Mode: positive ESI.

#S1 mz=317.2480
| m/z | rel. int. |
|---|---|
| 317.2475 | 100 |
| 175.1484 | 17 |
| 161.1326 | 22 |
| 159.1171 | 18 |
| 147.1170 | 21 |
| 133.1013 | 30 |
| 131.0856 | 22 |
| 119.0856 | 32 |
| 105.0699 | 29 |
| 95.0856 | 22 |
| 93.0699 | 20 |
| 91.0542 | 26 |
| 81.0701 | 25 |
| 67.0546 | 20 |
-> Composition C21H33O2+; not identified further. Confidence 1.00. RT 7.2 min.
Assigned peaks: 67.0546 C5H7+ | 81.0701 C6H9+ | 91.0542 C7H7+ | 93.0699 C7H9+ | 95.0856 C7H11+ | 105.0699 C8H9+ | 119.0856 C9H11+ | 131.0856 C10H11+ | 133.1013 C10H13+ | 147.1170 C11H15+ | 159.1171 C12H15+ | 161.1326 C12H17+ | 175.1484 C13H19+ | 317.2475 C21H33O2+ (precursor)

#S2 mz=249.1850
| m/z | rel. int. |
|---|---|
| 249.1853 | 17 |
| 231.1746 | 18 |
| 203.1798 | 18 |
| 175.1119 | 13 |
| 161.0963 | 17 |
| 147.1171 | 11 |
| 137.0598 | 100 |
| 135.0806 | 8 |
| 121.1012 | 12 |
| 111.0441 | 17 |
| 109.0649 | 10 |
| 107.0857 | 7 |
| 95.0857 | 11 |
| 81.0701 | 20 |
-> Composition C16H25O2+; not identified further. Confidence 0.99. RT 7.2 min.
Assigned peaks: 81.0701 C6H9+ | 95.0857 C7H11+ | 107.0857 C8H11+ | 109.0649 C7H9O+ | 111.0441 C6H7O2+ | 121.1012 C9H13+ | 135.0806 C9H11O+ | 137.0598 C8H9O2+ | 147.1171 C11H15+ | 161.0963 C11H13O+ loss of C5H12O | 175.1119 C12H15O+ loss of C4H10O | 203.1798 C15H23+ loss of CH2O2 | 231.1746 C16H23O+ loss of H2O | 249.1853 C16H25O2+ (precursor)

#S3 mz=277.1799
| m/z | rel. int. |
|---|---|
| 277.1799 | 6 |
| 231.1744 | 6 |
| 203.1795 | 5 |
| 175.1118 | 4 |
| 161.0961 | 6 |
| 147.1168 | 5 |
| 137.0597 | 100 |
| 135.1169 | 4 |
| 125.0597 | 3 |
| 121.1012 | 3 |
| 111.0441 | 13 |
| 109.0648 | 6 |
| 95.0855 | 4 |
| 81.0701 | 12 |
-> Composition C17H25O3+; not identified further. Confidence 1.00. RT 7.2 min.
Assigned peaks: 81.0701 C6H9+ | 95.0855 C7H11+ | 109.0648 C7H9O+ | 111.0441 C6H7O2+ | 135.1169 C10H15+ | 137.0597 C8H9O2+ | 147.1168 C11H15+ | 161.0961 C11H13O+ | 175.1118 C12H15O+ | 203.1795 C15H23+ loss of C2H2O3 | 231.1744 C16H23O+ loss of CH2O2 | 277.1799 C17H25O3+ (precursor)

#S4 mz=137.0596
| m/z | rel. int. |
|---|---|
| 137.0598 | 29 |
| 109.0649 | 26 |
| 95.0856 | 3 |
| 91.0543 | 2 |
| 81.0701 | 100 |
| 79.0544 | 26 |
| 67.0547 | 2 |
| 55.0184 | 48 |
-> Composition C8H9O2+; not identified further. Confidence 1.00. RT 7.2 min.
Assigned peaks: 55.0184 C3H3O+ loss of C5H6O | 79.0544 C6H7+ loss of C2H2O2 | 81.0701 C6H9+ loss of C2O2 | 109.0649 C7H9O+ loss of CO | 137.0598 C8H9O2+ (precursor)

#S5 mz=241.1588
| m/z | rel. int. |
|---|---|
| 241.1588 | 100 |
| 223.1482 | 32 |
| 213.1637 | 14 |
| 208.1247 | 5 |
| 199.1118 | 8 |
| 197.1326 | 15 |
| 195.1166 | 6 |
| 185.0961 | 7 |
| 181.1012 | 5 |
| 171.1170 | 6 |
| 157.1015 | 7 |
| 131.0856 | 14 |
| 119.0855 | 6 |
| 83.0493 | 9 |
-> Composition C17H21O+; not identified further. Confidence 1.00. RT 6.3 min.
Assigned peaks: 83.0493 C5H7O+ | 119.0855 C9H11+ | 131.0856 C10H11+ | 157.1015 C12H13+ loss of C5H8O | 171.1170 C13H15+ loss of C4H6O | 181.1012 C14H13+ loss of C3H8O | 185.0961 C13H13O+ loss of C4H8 | 195.1166 C15H15+ loss of C2H6O | 197.1326 C15H17+ loss of C2H4O | 199.1118 C14H15O+ loss of C3H6 | 208.1247 C16H16+• | 213.1637 C16H21+ loss of CO | 223.1482 C17H19+ loss of H2O | 241.1588 C17H21O+ (precursor)

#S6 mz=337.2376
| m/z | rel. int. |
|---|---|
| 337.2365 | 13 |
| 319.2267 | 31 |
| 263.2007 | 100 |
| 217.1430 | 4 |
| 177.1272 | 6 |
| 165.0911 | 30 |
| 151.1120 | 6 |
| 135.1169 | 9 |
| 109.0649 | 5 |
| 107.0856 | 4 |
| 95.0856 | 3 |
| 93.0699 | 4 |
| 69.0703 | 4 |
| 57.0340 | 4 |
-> Composition C20H33O4+; not identified further. Confidence 1.00. RT 7.0 min.
Assigned peaks: 57.0340 C3H5O+ | 69.0703 C5H9+ | 93.0699 C7H9+ | 109.0649 C7H9O+ | 135.1169 C10H15+ | 151.1120 C10H15O+ | 165.0911 C10H13O2+ | 177.1272 C12H17O+ | 263.2007 C17H27O2+ loss of C3H6O2 | 319.2267 C20H31O3+ loss of H2O | 337.2365 C20H33O4+ (precursor)

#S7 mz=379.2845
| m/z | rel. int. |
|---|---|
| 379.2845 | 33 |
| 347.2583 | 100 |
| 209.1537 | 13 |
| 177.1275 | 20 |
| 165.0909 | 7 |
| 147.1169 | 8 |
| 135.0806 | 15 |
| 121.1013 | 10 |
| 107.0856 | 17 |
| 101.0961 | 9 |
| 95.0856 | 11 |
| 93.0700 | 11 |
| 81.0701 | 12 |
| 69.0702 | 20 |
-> Composition C23H39O4+; not identified further. Confidence 0.99. RT 7.4 min.
Assigned peaks: 69.0702 C5H9+ | 81.0701 C6H9+ | 93.0700 C7H9+ | 95.0856 C7H11+ | 101.0961 C6H13O+ | 107.0856 C8H11+ | 121.1013 C9H13+ | 135.0806 C9H11O+ | 147.1169 C11H15+ | 165.0909 C10H13O2+ | 177.1275 C12H17O+ | 209.1537 C13H21O2+ | 347.2583 C22H35O3+ loss of CH4O | 379.2845 C23H39O4+ (precursor)

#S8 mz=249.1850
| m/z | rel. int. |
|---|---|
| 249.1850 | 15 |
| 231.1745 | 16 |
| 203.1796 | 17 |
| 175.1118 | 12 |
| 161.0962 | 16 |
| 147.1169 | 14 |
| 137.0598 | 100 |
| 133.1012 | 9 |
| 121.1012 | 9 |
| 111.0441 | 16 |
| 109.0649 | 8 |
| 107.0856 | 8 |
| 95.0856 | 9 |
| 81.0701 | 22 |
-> Composition C16H25O2+; not identified further. Confidence 0.99. RT 6.8 min.
Assigned peaks: 81.0701 C6H9+ | 95.0856 C7H11+ | 107.0856 C8H11+ | 109.0649 C7H9O+ | 111.0441 C6H7O2+ | 121.1012 C9H13+ | 133.1012 C10H13+ | 137.0598 C8H9O2+ | 147.1169 C11H15+ | 161.0962 C11H13O+ loss of C5H12O | 175.1118 C12H15O+ loss of C4H10O | 203.1796 C15H23+ loss of CH2O2 | 231.1745 C16H23O+ loss of H2O | 249.1850 C16H25O2+ (precursor)

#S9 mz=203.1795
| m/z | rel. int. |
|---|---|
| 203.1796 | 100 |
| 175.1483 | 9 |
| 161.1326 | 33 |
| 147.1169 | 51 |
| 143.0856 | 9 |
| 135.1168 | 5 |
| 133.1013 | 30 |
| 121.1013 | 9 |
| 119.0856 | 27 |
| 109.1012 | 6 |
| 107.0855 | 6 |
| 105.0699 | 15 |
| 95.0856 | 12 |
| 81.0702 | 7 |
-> Composition C15H23+; not identified further. Confidence 1.00. RT 6.3 min.
Assigned peaks: 81.0702 C6H9+ | 95.0856 C7H11+ | 105.0699 C8H9+ loss of C7H14 | 107.0855 C8H11+ loss of C7H12 | 109.1012 C8H13+ loss of C7H10 | 119.0856 C9H11+ loss of C6H12 | 121.1013 C9H13+ loss of C6H10 | 133.1013 C10H13+ loss of C5H10 | 135.1168 C10H15+ loss of C5H8 | 147.1169 C11H15+ loss of C4H8 | 161.1326 C12H17+ loss of C3H6 | 175.1483 C13H19+ loss of C2H4 | 203.1796 C15H23+ (precursor)

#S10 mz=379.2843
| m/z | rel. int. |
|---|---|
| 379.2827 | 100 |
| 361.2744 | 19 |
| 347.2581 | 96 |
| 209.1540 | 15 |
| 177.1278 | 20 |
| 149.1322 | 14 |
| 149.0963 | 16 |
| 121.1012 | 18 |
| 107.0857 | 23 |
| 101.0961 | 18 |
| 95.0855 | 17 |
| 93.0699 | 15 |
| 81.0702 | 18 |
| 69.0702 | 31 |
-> Composition C23H39O4+; not identified further. Confidence 0.99. RT 6.9 min.
Assigned peaks: 69.0702 C5H9+ | 81.0702 C6H9+ | 93.0699 C7H9+ | 95.0855 C7H11+ | 101.0961 C6H13O+ | 107.0857 C8H11+ | 121.1012 C9H13+ | 149.0963 C10H13O+ | 149.1322 C11H17+ | 177.1278 C12H17O+ | 209.1540 C13H21O2+ | 347.2581 C22H35O3+ loss of CH4O | 361.2744 C23H37O3+ loss of H2O | 379.2827 C23H39O4+ (precursor)

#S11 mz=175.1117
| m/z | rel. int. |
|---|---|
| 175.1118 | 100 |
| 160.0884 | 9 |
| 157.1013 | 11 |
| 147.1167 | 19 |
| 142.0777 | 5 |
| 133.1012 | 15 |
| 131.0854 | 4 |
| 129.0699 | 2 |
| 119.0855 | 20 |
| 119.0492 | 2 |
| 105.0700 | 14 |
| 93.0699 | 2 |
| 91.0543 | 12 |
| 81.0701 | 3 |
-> Composition C12H15O+; not identified further. Confidence 1.00. RT 7.2 min.
Assigned peaks: 81.0701 C6H9+ loss of C6H6O | 91.0543 C7H7+ loss of C5H8O | 93.0699 C7H9+ loss of C5H6O | 105.0700 C8H9+ loss of C4H6O | 119.0492 C8H7O+ loss of C4H8 | 119.0855 C9H11+ loss of C3H4O | 129.0699 C10H9+ loss of C2H6O | 131.0854 C10H11+ loss of C2H4O | 133.1012 C10H13+ loss of C2H2O | 142.0777 C11H10+• | 147.1167 C11H15+ loss of CO | 157.1013 C12H13+ loss of H2O | 160.0884 C11H12O+• | 175.1118 C12H15O+ (precursor)

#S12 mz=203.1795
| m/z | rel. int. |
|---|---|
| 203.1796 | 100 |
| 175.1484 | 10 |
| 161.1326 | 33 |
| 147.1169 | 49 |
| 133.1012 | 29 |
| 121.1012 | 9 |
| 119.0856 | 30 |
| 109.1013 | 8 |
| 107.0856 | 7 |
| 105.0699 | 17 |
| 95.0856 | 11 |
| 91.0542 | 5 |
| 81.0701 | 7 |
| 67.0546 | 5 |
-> Composition C15H23+; not identified further. Confidence 1.00. RT 7.2 min.
Assigned peaks: 67.0546 C5H7+ | 81.0701 C6H9+ | 91.0542 C7H7+ | 95.0856 C7H11+ | 105.0699 C8H9+ loss of C7H14 | 107.0856 C8H11+ loss of C7H12 | 109.1013 C8H13+ loss of C7H10 | 119.0856 C9H11+ loss of C6H12 | 121.1012 C9H13+ loss of C6H10 | 133.1012 C10H13+ loss of C5H10 | 147.1169 C11H15+ loss of C4H8 | 161.1326 C12H17+ loss of C3H6 | 175.1484 C13H19+ loss of C2H4 | 203.1796 C15H23+ (precursor)

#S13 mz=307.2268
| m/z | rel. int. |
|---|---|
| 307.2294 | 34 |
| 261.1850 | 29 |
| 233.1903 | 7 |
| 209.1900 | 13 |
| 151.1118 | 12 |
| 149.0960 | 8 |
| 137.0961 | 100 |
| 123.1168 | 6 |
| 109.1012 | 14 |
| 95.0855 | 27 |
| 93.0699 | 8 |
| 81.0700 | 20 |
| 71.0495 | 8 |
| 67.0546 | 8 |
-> Composition C19H31O3+; not identified further. Confidence 0.99. RT 6.7 min.
Assigned peaks: 67.0546 C5H7+ | 71.0495 C4H7O+ | 81.0700 C6H9+ | 93.0699 C7H9+ | 95.0855 C7H11+ | 109.1012 C8H13+ | 123.1168 C9H15+ | 137.0961 C9H13O+ | 149.0960 C10H13O+ | 151.1118 C10H15O+ | 209.1900 C14H25O+ loss of C5H6O2 | 233.1903 C16H25O+ loss of C3H6O2 | 261.1850 C17H25O2+ loss of C2H6O | 307.2294 C19H31O3+ (precursor)

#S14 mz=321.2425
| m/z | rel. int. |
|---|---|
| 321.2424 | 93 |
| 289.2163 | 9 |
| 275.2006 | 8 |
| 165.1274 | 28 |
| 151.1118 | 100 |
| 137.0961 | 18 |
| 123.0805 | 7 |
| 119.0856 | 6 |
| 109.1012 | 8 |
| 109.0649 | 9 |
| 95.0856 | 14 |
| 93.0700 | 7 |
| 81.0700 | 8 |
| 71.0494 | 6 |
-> Composition C20H33O3+; not identified further. Confidence 0.99. RT 7.1 min.
Assigned peaks: 71.0494 C4H7O+ | 81.0700 C6H9+ | 93.0700 C7H9+ | 95.0856 C7H11+ | 109.0649 C7H9O+ | 109.1012 C8H13+ | 119.0856 C9H11+ | 123.0805 C8H11O+ | 137.0961 C9H13O+ | 151.1118 C10H15O+ | 165.1274 C11H17O+ | 275.2006 C18H27O2+ loss of C2H6O | 289.2163 C19H29O2+ loss of CH4O | 321.2424 C20H33O3+ (precursor)

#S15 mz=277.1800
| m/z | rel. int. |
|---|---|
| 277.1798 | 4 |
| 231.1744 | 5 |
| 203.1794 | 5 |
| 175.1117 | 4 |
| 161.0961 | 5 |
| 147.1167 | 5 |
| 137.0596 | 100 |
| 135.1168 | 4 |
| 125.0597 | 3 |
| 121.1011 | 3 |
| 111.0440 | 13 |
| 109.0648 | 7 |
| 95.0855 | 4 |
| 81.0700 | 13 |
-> Composition C17H25O3+; not identified further. Confidence 1.00. RT 6.8 min.
Assigned peaks: 81.0700 C6H9+ | 95.0855 C7H11+ | 109.0648 C7H9O+ | 111.0440 C6H7O2+ | 135.1168 C10H15+ | 137.0596 C8H9O2+ | 147.1167 C11H15+ | 161.0961 C11H13O+ | 175.1117 C12H15O+ | 203.1794 C15H23+ loss of C2H2O3 | 231.1744 C16H23O+ loss of CH2O2 | 277.1798 C17H25O3+ (precursor)

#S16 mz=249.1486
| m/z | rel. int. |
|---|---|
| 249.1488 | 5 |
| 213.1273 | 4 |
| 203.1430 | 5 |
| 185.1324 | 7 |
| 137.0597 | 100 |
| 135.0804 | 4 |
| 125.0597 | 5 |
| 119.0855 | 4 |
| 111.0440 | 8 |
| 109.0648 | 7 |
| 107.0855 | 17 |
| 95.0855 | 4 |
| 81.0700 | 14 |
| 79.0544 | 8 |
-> C15H21O3+; most likely C15H20O3 as [M+H]+. No structure assigned. Confidence 0.80. RT 6.5 min.
Assigned peaks: 79.0544 C6H7+ | 81.0700 C6H9+ | 95.0855 C7H11+ | 107.0855 C8H11+ | 109.0648 C7H9O+ | 111.0440 C6H7O2+ | 119.0855 C9H11+ | 125.0597 C7H9O2+ | 135.0804 C9H11O+ | 137.0597 C8H9O2+ | 185.1324 C14H17+ loss of CH2O2 + H2O | 203.1430 C14H19O+ loss of CH2O2 | 213.1273 C15H17O+ loss of 2 H2O | 249.1488 C15H21O3+ (precursor)

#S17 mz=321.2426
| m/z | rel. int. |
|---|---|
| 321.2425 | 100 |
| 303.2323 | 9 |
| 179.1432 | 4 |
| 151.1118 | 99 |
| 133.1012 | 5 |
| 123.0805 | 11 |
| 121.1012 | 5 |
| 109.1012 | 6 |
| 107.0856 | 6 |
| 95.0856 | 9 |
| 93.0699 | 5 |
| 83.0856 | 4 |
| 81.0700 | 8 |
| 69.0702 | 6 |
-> Composition C20H33O3+; not identified further. Confidence 1.00. RT 6.3 min.
Assigned peaks: 69.0702 C5H9+ | 81.0700 C6H9+ | 83.0856 C6H11+ | 93.0699 C7H9+ | 95.0856 C7H11+ | 107.0856 C8H11+ | 109.1012 C8H13+ | 121.1012 C9H13+ | 123.0805 C8H11O+ | 133.1012 C10H13+ | 151.1118 C10H15O+ | 179.1432 C12H19O+ | 303.2323 C20H31O2+ loss of H2O | 321.2425 C20H33O3+ (precursor)

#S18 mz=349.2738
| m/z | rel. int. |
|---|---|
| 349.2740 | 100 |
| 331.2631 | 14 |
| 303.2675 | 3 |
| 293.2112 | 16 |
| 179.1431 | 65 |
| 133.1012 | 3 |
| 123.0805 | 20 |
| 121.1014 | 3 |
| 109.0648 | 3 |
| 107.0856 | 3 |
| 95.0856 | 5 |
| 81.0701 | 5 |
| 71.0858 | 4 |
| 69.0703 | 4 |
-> Composition C22H37O3+; not identified further. Confidence 1.00. RT 6.4 min.
Assigned peaks: 69.0703 C5H9+ | 71.0858 C5H11+ | 81.0701 C6H9+ | 95.0856 C7H11+ | 107.0856 C8H11+ | 109.0648 C7H9O+ | 121.1014 C9H13+ | 123.0805 C8H11O+ | 133.1012 C10H13+ | 179.1431 C12H19O+ | 293.2112 C18H29O3+ loss of C4H8 | 303.2675 C21H35O+ loss of CH2O2 | 331.2631 C22H35O2+ loss of H2O | 349.2740 C22H37O3+ (precursor)

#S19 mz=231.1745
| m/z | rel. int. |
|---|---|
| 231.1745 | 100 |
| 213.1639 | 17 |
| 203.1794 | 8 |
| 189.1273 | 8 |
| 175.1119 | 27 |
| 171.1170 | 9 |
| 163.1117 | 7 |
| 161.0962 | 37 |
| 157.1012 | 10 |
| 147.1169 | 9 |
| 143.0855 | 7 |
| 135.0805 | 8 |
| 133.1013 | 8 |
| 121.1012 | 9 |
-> Composition C16H23O+; not identified further. Confidence 1.00. RT 6.8 min.
Assigned peaks: 121.1012 C9H13+ | 133.1013 C10H13+ loss of C6H10O | 135.0805 C9H11O+ loss of C7H12 | 143.0855 C11H11+ loss of C5H12O | 147.1169 C11H15+ loss of C5H8O | 157.1012 C12H13+ loss of C4H10O | 161.0962 C11H13O+ loss of C5H10 | 163.1117 C11H15O+ loss of C5H8 | 171.1170 C13H15+ loss of C3H8O | 175.1119 C12H15O+ loss of C4H8 | 189.1273 C13H17O+ loss of C3H6 | 203.1794 C15H23+ loss of CO | 213.1639 C16H21+ loss of H2O | 231.1745 C16H23O+ (precursor)

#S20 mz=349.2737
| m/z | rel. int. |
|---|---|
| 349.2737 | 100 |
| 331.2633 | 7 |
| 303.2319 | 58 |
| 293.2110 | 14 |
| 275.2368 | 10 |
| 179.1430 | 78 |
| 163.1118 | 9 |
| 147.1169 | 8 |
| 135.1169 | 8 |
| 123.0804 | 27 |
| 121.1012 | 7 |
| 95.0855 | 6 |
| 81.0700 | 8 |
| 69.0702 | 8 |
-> Composition C22H37O3+; not identified further. May be an in-source fragment. Confidence 0.99. RT 6.8 min.
Assigned peaks: 69.0702 C5H9+ | 81.0700 C6H9+ | 95.0855 C7H11+ | 121.1012 C9H13+ | 123.0804 C8H11O+ | 135.1169 C10H15+ | 147.1169 C11H15+ | 163.1118 C11H15O+ | 179.1430 C12H19O+ | 275.2368 C19H31O+ loss of C3H6O2 | 293.2110 C18H29O3+ loss of C4H8 | 303.2319 C20H31O2+ loss of C2H6O | 331.2633 C22H35O2+ loss of H2O | 349.2737 C22H37O3+ (precursor)

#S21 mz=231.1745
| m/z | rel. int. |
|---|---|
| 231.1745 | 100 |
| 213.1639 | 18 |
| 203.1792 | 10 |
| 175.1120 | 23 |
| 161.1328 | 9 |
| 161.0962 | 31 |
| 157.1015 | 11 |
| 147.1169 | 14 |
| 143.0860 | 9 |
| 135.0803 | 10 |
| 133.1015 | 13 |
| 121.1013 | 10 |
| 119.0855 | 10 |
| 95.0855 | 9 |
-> Composition C16H23O+; not identified further. Confidence 1.00. RT 7.2 min.
Assigned peaks: 95.0855 C7H11+ | 119.0855 C9H11+ | 121.1013 C9H13+ | 133.1015 C10H13+ loss of C6H10O | 135.0803 C9H11O+ loss of C7H12 | 143.0860 C11H11+ loss of C5H12O | 147.1169 C11H15+ loss of C5H8O | 157.1015 C12H13+ loss of C4H10O | 161.0962 C11H13O+ loss of C5H10 | 161.1328 C12H17+ loss of C4H6O | 175.1120 C12H15O+ loss of C4H8 | 203.1792 C15H23+ loss of CO | 213.1639 C16H21+ loss of H2O | 231.1745 C16H23O+ (precursor)

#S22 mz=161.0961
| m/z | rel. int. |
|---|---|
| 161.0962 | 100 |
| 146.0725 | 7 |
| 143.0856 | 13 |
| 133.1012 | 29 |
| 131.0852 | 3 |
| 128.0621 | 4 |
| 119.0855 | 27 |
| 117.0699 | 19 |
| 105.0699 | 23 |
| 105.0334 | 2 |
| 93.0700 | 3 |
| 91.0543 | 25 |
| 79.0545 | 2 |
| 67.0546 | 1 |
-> Composition C11H13O+; not identified further. Confidence 1.00. Co-elutes with S21, which gives this ion as a fragment: possibly formed in the source. RT 7.2 min.
Assigned peaks: 67.0546 C5H7+ loss of C6H6O | 79.0545 C6H7+ loss of C5H6O | 91.0543 C7H7+ loss of C4H6O | 93.0700 C7H9+ loss of C4H4O | 105.0334 C7H5O+ loss of C4H8 | 105.0699 C8H9+ loss of C3H4O | 117.0699 C9H9+ loss of C2H4O | 119.0855 C9H11+ loss of C2H2O | 128.0621 C10H8+• | 131.0852 C10H11+ loss of CH2O | 133.1012 C10H13+ loss of CO | 143.0856 C11H11+ loss of H2O | 146.0725 C10H10O+• | 161.0962 C11H13O+ (precursor)

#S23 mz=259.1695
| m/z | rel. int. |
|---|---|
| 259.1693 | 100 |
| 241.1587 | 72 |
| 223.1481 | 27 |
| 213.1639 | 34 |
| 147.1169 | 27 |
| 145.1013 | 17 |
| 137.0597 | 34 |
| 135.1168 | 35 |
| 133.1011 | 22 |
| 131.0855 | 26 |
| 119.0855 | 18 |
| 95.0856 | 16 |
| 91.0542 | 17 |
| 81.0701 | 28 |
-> Composition C17H23O2+; not identified further. Confidence 1.00. RT 6.3 min.
Assigned peaks: 81.0701 C6H9+ | 91.0542 C7H7+ | 95.0856 C7H11+ | 119.0855 C9H11+ | 131.0855 C10H11+ | 133.1011 C10H13+ | 135.1168 C10H15+ | 137.0597 C8H9O2+ | 145.1013 C11H13+ | 147.1169 C11H15+ | 213.1639 C16H21+ loss of CH2O2 | 223.1481 C17H19+ loss of 2 H2O | 241.1587 C17H21O+ loss of H2O | 259.1693 C17H23O2+ (precursor)

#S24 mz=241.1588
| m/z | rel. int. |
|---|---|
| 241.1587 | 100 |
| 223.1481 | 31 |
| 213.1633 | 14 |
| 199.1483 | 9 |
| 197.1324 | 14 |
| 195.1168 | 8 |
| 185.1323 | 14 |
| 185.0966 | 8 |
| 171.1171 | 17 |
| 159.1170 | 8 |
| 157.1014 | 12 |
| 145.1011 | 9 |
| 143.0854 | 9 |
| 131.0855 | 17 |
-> Composition C17H21O+; not identified further. Confidence 1.00. RT 7.2 min.
Assigned peaks: 131.0855 C10H11+ | 143.0854 C11H11+ loss of C6H10O | 145.1011 C11H13+ loss of C6H8O | 157.1014 C12H13+ loss of C5H8O | 159.1170 C12H15+ loss of C5H6O | 171.1171 C13H15+ loss of C4H6O | 185.0966 C13H13O+ loss of C4H8 | 185.1323 C14H17+ loss of C3H4O | 195.1168 C15H15+ loss of C2H6O | 197.1324 C15H17+ loss of C2H4O | 199.1483 C15H19+ loss of C2H2O | 213.1633 C16H21+ loss of CO | 223.1481 C17H19+ loss of H2O | 241.1587 C17H21O+ (precursor)

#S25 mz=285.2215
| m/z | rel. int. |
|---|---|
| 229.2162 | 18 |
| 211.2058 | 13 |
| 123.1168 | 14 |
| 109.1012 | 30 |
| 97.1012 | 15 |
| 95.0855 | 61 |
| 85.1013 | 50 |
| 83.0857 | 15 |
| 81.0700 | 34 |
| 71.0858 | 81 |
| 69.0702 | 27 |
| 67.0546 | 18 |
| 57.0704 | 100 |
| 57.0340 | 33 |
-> Composition C20H29O+; not identified further. Confidence 1.00. RT 6.9 min.
Assigned peaks: 57.0340 C3H5O+ | 57.0704 C4H9+ | 67.0546 C5H7+ | 69.0702 C5H9+ | 71.0858 C5H11+ | 81.0700 C6H9+ | 83.0857 C6H11+ | 85.1013 C6H13+ | 95.0855 C7H11+ | 97.1012 C7H13+ | 109.1012 C8H13+ | 123.1168 C9H15+

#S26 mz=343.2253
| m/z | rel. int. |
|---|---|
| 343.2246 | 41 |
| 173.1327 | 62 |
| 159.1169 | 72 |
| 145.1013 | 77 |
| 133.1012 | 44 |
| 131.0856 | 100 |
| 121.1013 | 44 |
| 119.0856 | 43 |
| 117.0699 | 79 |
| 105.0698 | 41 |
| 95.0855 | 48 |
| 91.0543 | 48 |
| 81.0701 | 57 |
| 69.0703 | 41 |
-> Composition C22H31O3+; not identified further. Confidence 1.00. RT 7.4 min.
Assigned peaks: 69.0703 C5H9+ | 81.0701 C6H9+ | 91.0543 C7H7+ | 95.0855 C7H11+ | 105.0698 C8H9+ | 117.0699 C9H9+ | 119.0856 C9H11+ | 121.1013 C9H13+ | 131.0856 C10H11+ | 133.1012 C10H13+ | 145.1013 C11H13+ | 159.1169 C12H15+ | 173.1327 C13H17+ | 343.2246 C22H31O3+ (precursor)

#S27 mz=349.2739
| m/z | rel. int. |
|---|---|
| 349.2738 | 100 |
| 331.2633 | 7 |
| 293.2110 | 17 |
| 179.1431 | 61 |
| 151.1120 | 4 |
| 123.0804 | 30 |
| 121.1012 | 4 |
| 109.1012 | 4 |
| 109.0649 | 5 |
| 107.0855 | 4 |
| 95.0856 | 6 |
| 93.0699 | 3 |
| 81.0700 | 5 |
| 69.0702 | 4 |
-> Composition C22H37O3+; not identified further. Confidence 1.00. RT 7.2 min.
Assigned peaks: 69.0702 C5H9+ | 81.0700 C6H9+ | 93.0699 C7H9+ | 95.0856 C7H11+ | 107.0855 C8H11+ | 109.0649 C7H9O+ | 109.1012 C8H13+ | 121.1012 C9H13+ | 123.0804 C8H11O+ | 151.1120 C10H15O+ | 179.1431 C12H19O+ | 293.2110 C18H29O3+ loss of C4H8 | 331.2633 C22H35O2+ loss of H2O | 349.2738 C22H37O3+ (precursor)

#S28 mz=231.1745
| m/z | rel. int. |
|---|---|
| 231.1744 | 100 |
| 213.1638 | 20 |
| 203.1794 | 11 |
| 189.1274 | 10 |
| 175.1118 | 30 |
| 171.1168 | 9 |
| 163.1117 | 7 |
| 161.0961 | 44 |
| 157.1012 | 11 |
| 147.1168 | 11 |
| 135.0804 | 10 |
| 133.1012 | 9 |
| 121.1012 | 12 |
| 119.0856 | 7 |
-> Composition C16H23O+; not identified further. Confidence 1.00. RT 6.3 min.
Assigned peaks: 119.0856 C9H11+ | 121.1012 C9H13+ | 133.1012 C10H13+ loss of C6H10O | 135.0804 C9H11O+ loss of C7H12 | 147.1168 C11H15+ loss of C5H8O | 157.1012 C12H13+ loss of C4H10O | 161.0961 C11H13O+ loss of C5H10 | 163.1117 C11H15O+ loss of C5H8 | 171.1168 C13H15+ loss of C3H8O | 175.1118 C12H15O+ loss of C4H8 | 189.1274 C13H17O+ loss of C3H6 | 203.1794 C15H23+ loss of CO | 213.1638 C16H21+ loss of H2O | 231.1744 C16H23O+ (precursor)

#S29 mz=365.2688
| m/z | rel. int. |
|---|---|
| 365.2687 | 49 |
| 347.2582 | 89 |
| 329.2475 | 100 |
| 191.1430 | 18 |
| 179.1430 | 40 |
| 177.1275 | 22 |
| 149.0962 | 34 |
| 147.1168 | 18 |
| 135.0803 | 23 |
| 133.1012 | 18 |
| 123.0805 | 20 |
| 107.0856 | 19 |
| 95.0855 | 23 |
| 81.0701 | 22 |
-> Composition C22H37O4+; not identified further. Confidence 1.00. RT 6.3 min.
Assigned peaks: 81.0701 C6H9+ | 95.0855 C7H11+ | 107.0856 C8H11+ | 123.0805 C8H11O+ | 133.1012 C10H13+ | 135.0803 C9H11O+ | 147.1168 C11H15+ | 149.0962 C10H13O+ | 177.1275 C12H17O+ | 179.1430 C12H19O+ | 191.1430 C13H19O+ | 329.2475 C22H33O2+ loss of 2 H2O | 347.2582 C22H35O3+ loss of H2O | 365.2687 C22H37O4+ (precursor)

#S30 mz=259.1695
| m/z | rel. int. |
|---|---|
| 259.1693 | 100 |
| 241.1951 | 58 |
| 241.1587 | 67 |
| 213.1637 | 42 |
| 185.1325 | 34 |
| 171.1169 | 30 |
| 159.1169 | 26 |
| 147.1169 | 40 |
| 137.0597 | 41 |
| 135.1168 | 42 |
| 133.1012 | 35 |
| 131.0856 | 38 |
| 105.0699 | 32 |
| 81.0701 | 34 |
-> Composition C17H23O2+; not identified further. Confidence 1.00. RT 7.2 min.
Assigned peaks: 81.0701 C6H9+ | 105.0699 C8H9+ | 131.0856 C10H11+ | 133.1012 C10H13+ | 135.1168 C10H15+ | 137.0597 C8H9O2+ | 147.1169 C11H15+ | 159.1169 C12H15+ | 171.1169 C13H15+ loss of C4H8O2 | 185.1325 C14H17+ loss of C3H6O2 | 213.1637 C16H21+ loss of CH2O2 | 241.1587 C17H21O+ loss of H2O | 259.1693 C17H23O2+ (precursor)

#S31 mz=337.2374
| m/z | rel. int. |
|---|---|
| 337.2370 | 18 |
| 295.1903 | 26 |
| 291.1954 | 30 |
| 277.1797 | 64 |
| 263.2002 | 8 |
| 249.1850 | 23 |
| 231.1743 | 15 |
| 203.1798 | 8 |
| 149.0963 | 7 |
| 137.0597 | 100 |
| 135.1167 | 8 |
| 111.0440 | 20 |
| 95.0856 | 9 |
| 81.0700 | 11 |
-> Composition C20H33O4+; not identified further. Confidence 1.00. RT 6.6 min.
Assigned peaks: 81.0700 C6H9+ | 95.0856 C7H11+ | 111.0440 C6H7O2+ | 135.1167 C10H15+ | 137.0597 C8H9O2+ | 149.0963 C10H13O+ | 203.1798 C15H23+ | 231.1743 C16H23O+ | 249.1850 C16H25O2+ loss of C4H8O2 | 263.2002 C17H27O2+ loss of C3H6O2 | 277.1797 C17H25O3+ loss of C3H8O | 291.1954 C18H27O3+ loss of C2H6O | 295.1903 C17H27O4+ loss of C3H6 | 337.2370 C20H33O4+ (precursor)

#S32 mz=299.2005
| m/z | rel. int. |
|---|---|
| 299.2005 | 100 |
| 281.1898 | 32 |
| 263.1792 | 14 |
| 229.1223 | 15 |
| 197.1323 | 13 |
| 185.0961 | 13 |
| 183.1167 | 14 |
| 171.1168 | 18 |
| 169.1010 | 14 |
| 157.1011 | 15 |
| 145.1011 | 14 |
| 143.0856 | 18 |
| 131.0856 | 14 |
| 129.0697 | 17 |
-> Composition C20H27O2+; not identified further. Confidence 1.00. RT 6.7 min.
Assigned peaks: 129.0697 C10H9+ | 131.0856 C10H11+ | 143.0856 C11H11+ | 145.1011 C11H13+ | 157.1011 C12H13+ | 169.1010 C13H13+ | 171.1168 C13H15+ | 183.1167 C14H15+ | 185.0961 C13H13O+ | 197.1323 C15H17+ | 229.1223 C15H17O2+ loss of C5H10 | 263.1792 C20H23+ loss of 2 H2O | 281.1898 C20H25O+ loss of H2O | 299.2005 C20H27O2+ (precursor)

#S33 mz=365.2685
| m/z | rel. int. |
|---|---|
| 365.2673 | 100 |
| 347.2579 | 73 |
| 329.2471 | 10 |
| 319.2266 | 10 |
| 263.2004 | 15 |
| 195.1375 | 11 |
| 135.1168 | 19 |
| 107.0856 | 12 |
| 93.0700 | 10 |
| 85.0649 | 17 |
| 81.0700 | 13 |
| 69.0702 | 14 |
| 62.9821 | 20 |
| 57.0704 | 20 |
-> Composition C22H37O4+; not identified further. Confidence 0.99. RT 6.7 min.
Assigned peaks: 57.0704 C4H9+ | 69.0702 C5H9+ | 81.0700 C6H9+ | 85.0649 C5H9O+ | 93.0700 C7H9+ | 107.0856 C8H11+ | 135.1168 C10H15+ | 195.1375 C12H19O2+ | 263.2004 C17H27O2+ | 319.2266 C20H31O3+ loss of C2H6O | 329.2471 C22H33O2+ loss of 2 H2O | 347.2579 C22H35O3+ loss of H2O | 365.2673 C22H37O4+ (precursor)

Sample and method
Source given for the study: environmental samples
Mass spectrometer: Q Exactive
Study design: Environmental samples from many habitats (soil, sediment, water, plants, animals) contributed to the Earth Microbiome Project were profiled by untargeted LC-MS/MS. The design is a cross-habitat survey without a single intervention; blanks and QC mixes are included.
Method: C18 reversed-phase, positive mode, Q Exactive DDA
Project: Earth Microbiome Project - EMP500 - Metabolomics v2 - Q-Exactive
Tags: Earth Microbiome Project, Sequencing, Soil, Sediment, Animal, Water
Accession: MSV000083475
